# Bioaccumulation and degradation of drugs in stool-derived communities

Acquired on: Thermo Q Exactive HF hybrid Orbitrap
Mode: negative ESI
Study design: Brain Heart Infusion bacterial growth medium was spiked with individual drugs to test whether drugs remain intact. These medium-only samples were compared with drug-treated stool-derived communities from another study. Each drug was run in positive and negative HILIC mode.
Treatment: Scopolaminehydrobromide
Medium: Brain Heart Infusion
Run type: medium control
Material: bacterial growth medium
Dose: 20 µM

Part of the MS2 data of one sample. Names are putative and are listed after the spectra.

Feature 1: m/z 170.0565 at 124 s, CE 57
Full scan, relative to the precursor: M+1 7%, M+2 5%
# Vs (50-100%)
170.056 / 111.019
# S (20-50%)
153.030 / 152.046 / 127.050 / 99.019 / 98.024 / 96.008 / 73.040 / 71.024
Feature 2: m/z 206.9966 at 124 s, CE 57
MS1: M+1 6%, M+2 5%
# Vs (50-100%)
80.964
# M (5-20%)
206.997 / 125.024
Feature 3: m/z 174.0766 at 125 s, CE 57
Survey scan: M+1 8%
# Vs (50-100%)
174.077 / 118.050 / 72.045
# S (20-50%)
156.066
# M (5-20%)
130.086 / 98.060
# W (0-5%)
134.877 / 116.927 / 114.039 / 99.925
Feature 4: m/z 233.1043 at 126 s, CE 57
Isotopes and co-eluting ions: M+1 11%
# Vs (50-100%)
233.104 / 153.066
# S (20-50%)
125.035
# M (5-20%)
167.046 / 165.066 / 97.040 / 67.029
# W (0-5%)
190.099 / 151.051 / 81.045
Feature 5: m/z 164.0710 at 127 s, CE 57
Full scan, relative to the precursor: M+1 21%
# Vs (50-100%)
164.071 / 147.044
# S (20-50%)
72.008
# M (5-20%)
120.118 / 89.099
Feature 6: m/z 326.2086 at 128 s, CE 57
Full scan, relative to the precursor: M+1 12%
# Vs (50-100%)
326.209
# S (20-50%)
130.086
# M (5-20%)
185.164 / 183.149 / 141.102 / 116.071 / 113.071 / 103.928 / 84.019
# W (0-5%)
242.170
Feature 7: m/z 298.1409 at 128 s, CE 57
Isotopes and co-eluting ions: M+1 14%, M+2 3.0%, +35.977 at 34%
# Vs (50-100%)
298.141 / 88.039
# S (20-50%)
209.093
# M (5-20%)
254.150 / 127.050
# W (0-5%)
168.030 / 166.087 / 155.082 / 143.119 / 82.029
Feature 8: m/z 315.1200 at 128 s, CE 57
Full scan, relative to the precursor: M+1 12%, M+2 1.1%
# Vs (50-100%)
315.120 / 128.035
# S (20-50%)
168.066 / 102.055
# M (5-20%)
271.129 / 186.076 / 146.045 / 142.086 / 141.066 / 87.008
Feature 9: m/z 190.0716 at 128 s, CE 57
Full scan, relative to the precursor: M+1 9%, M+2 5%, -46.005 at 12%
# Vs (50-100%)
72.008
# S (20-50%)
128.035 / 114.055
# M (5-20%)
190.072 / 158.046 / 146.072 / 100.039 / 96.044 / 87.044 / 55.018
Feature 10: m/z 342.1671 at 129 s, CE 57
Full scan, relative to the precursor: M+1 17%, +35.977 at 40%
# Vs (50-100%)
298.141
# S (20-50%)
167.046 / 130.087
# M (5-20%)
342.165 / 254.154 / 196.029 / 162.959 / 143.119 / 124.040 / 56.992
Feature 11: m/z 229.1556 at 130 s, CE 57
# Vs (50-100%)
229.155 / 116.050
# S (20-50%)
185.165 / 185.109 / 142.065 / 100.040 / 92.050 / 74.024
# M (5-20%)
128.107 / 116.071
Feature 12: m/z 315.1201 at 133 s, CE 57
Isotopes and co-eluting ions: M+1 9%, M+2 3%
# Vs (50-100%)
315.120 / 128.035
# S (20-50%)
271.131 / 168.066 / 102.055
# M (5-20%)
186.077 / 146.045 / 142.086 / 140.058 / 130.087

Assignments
1 (170.0565): Ion formula C6H8N3O3-; adduct and structure open. May be an in-source fragment. Confidence 1.00.
Peak formulas, by exact mass: m/z 71.024 C2H3N2O-; m/z 73.040 C2H5N2O-; m/z 96.008 C4H2NO2-; m/z 98.024 C4H4NO2-; m/z 99.019 C3H3N2O2-; m/z 111.019 C4H3N2O2-; m/z 127.050 C5H7N2O2-; m/z 152.046 C6H6N3O2-; m/z 153.030 C6H5N2O3-; m/z 170.056 precursor
2 (206.9966): Ion formula C6H7O6S-; adduct and structure open.
Peak formulas, by exact mass: m/z 80.964 HO3S-; m/z 125.024 C6H5O3-; m/z 206.997 precursor
3 (174.0766): Ion formula C7H12NO4-; adduct and structure open. Likely class: Carboxylic acids and derivatives. Confidence 1.00.
Peak formulas, by exact mass: m/z 72.045 C3H6NO-; m/z 98.060 C5H8NO-; m/z 118.050 C4H8NO3-; m/z 130.086 C6H12NO2-; m/z 156.066 C7H10NO3-; m/z 174.077 precursor
4 (233.1043): Formula C11H14N4O2, ion [M-H]-. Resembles Cyclo(his-pro) (O=C1NC(Cc2cnc[nH]2)C(=O)N2CCCC12) but not peak for peak; possibly an isomer.
Peak formulas, by exact mass: m/z 67.029 C3H3N2-; m/z 81.045 C4H5N2-; m/z 97.040 C4H5N2O-; m/z 125.035 C5H5N2O2-; m/z 151.051 C7H7N2O2-; m/z 153.066 C7H9N2O2-; m/z 165.066 C8H9N2O2-; m/z 190.099 C10H12N3O-; m/z 233.104 precursor
5 (164.0710): C9H10NO2-; most likely C9H11NO2 as [M-H]-. No structure assigned.
Peak formulas, by exact mass: m/z 72.008 C2H2NO2-; m/z 147.044 C9H7O2-; m/z 164.071 precursor
Structure candidates for C9H11NO2 [M-H]-, most likely first: Phenylalanine, NC(Cc1ccccc1)C(=O)O, p=41%; other, p=59%
6 (326.2086): C16H28N3O4-; most likely C16H29N3O4 as [M-H]-. No structure assigned.
Peak formulas, by exact mass: m/z 113.071 C5H9N2O-; m/z 116.071 C5H10NO2-; m/z 130.086 C6H12NO2-; m/z 141.102 C7H13N2O-; m/z 183.149 C10H19N2O-; m/z 185.164 C10H21N2O-; m/z 326.209 precursor
Structure candidates for C16H29N3O4 [M-H]-, most likely first: Diprotin B, CC(C)CC(NC(=O)C1CCCN1C(=O)C(N)C(C)C)C(=O)O, p=18%; CCC(C)C(NC(=O)C1CCCN1C(=O)C(N)C(C)C)C(=O)O, p=18%; other, p=64%
7 (298.1409): Ion formula C13H20N3O5-; adduct and structure open.
Peak formulas, by exact mass: m/z 82.029 C4H4NO-; m/z 88.039 C3H6NO2-; m/z 127.050 C5H7N2O2-; m/z 143.119 C7H15N2O-; m/z 155.082 C7H11N2O2-; m/z 166.087 C9H12NO2-; m/z 168.030 C7H6NO4-; m/z 209.093 C10H13N2O3-; m/z 254.150 C12H20N3O3-; m/z 298.141 precursor
8 (315.1200): Ion formula C13H19N2O7-; adduct and structure open. Likely class: Carboxylic acids and derivatives. Confidence 1.00.
Peak formulas, by exact mass: m/z 87.008 C3H3O3-; m/z 102.055 C4H8NO2-; m/z 128.035 C5H6NO3-; m/z 141.066 C6H9N2O2-; m/z 142.086 C7H12NO2-; m/z 146.045 C5H8NO4-; m/z 168.066 C8H10NO3-; m/z 186.076 C8H12NO4-; m/z 271.129 C12H19N2O5-; m/z 315.120 precursor
9 (190.0716): Ion formula C7H12NO5-; adduct and structure open. Confidence 1.00.
Peak formulas, by exact mass: m/z 55.018 C3H3O-; m/z 72.008 C2H2NO2-; m/z 87.044 C4H7O2-; m/z 96.044 C5H6NO-; m/z 100.039 C4H6NO2-; m/z 114.055 C5H8NO2-; m/z 128.035 C5H6NO3-; m/z 158.046 C6H8NO4-; m/z 190.072 precursor
10 (342.1671): C15H24N3O6-; most likely C15H25N3O6 as [M-H]-. No structure assigned. Confidence 0.96.
Peak formulas, by exact mass: m/z 124.040 C6H6NO2-; m/z 130.087 C6H12NO2-; m/z 143.119 C7H15N2O-; m/z 167.046 C7H7N2O3-; m/z 298.141 C13H20N3O5-; m/z 342.165 precursor
Structure candidates for C15H25N3O6 [M-H]-, most likely first: CCC(C)C(NC(=O)C(NC(=O)C1CCC(=O)N1)C(C)O)C(=O)O (in silico), p=6%; CC(C)CC(NC(=O)C(NC(=O)C1CCC(=O)N1)C(C)O)C(=O)O (in silico), p=5%; other, p=89%
11 (229.1556): C11H21N2O3-; most likely C11H22N2O3 as [M-H]-. No structure assigned. Confidence 0.98.
Peak formulas, by exact mass: m/z 74.024 C2H4NO2-; m/z 92.050 C6H6N-; m/z 100.040 C4H6NO2-; m/z 116.050 C8H6N-; m/z 116.071 C5H10NO2-; m/z 128.107 C7H14NO-; m/z 185.165 C10H21N2O-; m/z 229.155 precursor
Structure candidates for C11H22N2O3 [M-H]-, most likely first: Valylleucine, CC(C)CC(NC(=O)C(N)C(C)C)C(=O)O, p=10%; ValylIsoleucine, CCC(C)C(NC(=O)C(N)C(C)C)C(=O)O, p=6%; 2-(3-aminopentanoylamino)-4-methylpentanoic acid, CCC(N)CC(=O)NC(CC(C)C)C(=O)O, p=3%; other, p=81%
12 (315.1201): C13H19N2O7-; most likely C13H20N2O7 as [M-H]-. No structure assigned.
Peak formulas, by exact mass: m/z 102.055 C4H8NO2-; m/z 128.035 C5H6NO3-; m/z 130.087 C6H12NO2-; m/z 142.086 C7H12NO2-; m/z 146.045 C5H8NO4-; m/z 168.066 C8H10NO3-; m/z 186.077 C8H12NO4-; m/z 315.120 precursor
Structure candidates for C13H20N2O7 [M-H]-, most likely first: CC(=O)C(=O)NC(C(=O)NC(CCC(=O)O)C(=O)O)C(C)C (in silico), p=11%; other, p=89%
